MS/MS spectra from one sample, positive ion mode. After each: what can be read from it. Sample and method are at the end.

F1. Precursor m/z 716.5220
[69.0700, 8] C5H9+
[81.0700, 22] C6H9+
[83.0856, 20] C6H11+
[95.0854, 33] C7H11+
[97.1012, 19] C7H13+
[109.1012, 20] C8H13+
[111.1169, 11] C8H15+
[121.1012, 20] C9H13+
[123.1166, 10] C9H15+
[135.1165, 19] C10H15+
[149.1325, 10] C11H17+
[237.2214, 16] C16H29O+
[265.2526, 13] C18H33O+
[280.2635, 14] C18H34NO+
[311.2578, 7] C19H35O3+
[575.5030, 100] C37H67O4+
[576.5058, 38]
[716.5213, 47] precursor
What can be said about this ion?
phosphatidylethanolamine; PE 34:2; C39H74NO8P; [M+H]+. Sum composition; the individual chains are not resolved. tR 23.4 min.

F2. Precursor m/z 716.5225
[69.0698, 10] C5H9+
[81.0699, 21] C6H9+
[83.0857, 21] C6H11+
[95.0856, 30] C7H11+
[97.1013, 21] C7H13+
[109.1010, 20] C8H13+
[111.1169, 10] C8H15+
[121.1012, 22] C9H13+
[123.1166, 11] C9H15+
[135.1167, 20] C10H15+
[149.1322, 9] C11H17+
[237.2211, 16] C16H29O+
[265.2528, 14] C18H33O+
[280.2632, 13] C18H34NO+
[311.2588, 8] C19H35O3+
[575.5027, 100] C37H67O4+
[576.5068, 35]
[716.5208, 47] precursor
What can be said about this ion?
PE 34:2, C39H74NO8P, [M+H]+; phosphatidylethanolamine by its class-specific fragments. tR 23.4 min.

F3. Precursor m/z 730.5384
[81.0697, 19] C6H9+
[83.0852, 18] C6H11+
[93.0690, 7] C7H9+
[95.0853, 29] C7H11+
[97.1017, 15] C7H13+
[109.1012, 20] C8H13+
[111.1166, 10] C8H15+
[121.1012, 20] C9H13+
[123.1168, 12] C9H15+
[135.1162, 17] C10H15+
[196.0967, 48] C10H14NO3+
[237.2220, 13] C16H29O+
[279.2683, 8] C19H35O+
[280.2664, 13]
[589.5186, 100] C38H69O4+
[590.5209, 38]
[728.5972, 8]
[730.5369, 61] precursor
What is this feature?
Fragments are those of a phosphatidylethanolamine. Mass fits PE 35:2, C40H76NO8P, as [M+H]+. tR 23.4 min.

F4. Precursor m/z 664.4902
[71.0857, 7] C5H11+
[81.0703, 10] C6H9+
[83.0854, 9] C6H11+
[85.1013, 13] C6H13+
[95.0855, 22] C7H11+
[97.1014, 6] C7H13+
[109.1012, 13] C8H13+
[111.1169, 5] C8H15+
[123.1171, 7] C9H15+
[137.1322, 5] C10H17+
[211.2060, 6] C14H27O+
[239.2367, 5] C16H31O+
[254.2480, 11] C16H32NO+
[285.2425, 4] C17H33O3+
[523.4713, 100] C33H63O4+
[524.4746, 30]
[525.4772, 5]
[664.4887, 24] precursor
What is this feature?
Lipid: PE 30:0 (C35H70NO8P, [M+H]+). tR 23.4 min.

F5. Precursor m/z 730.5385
[81.0698, 20] C6H9+
[83.0855, 26] C6H11+
[95.0858, 32] C7H11+
[97.1012, 22] C7H13+
[109.1015, 24] C8H13+
[111.1168, 11] C8H15+
[121.1014, 24] C9H13+
[123.1165, 14] C9H15+
[135.1165, 22] C10H15+
[137.1327, 13] C10H17+
[149.1324, 11] C11H17+
[196.0965, 61] C10H14NO3+
[237.2213, 17] C16H29O+
[279.2671, 16] C19H35O+
[280.2639, 13] C18H34NO+
[589.5178, 100] C38H69O4+
[590.5208, 32]
[730.5363, 54] precursor
What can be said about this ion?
Level 3: PE 35:2 | C40H76NO8P | [M+H]+. Only the total of carbons and double bonds is known. tR 23.4 min.

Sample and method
Listed for the study as a whole: Burkholderia thailandensis E264, Vibrio coralliilyticus, Pseudoalteromonas
Instrument: impact II
Preparation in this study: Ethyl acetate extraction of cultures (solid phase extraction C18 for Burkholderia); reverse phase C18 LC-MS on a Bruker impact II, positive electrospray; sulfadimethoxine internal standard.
Extract: dried (lyophilized) material
Material: bacterial culture from coral isolate
Accession: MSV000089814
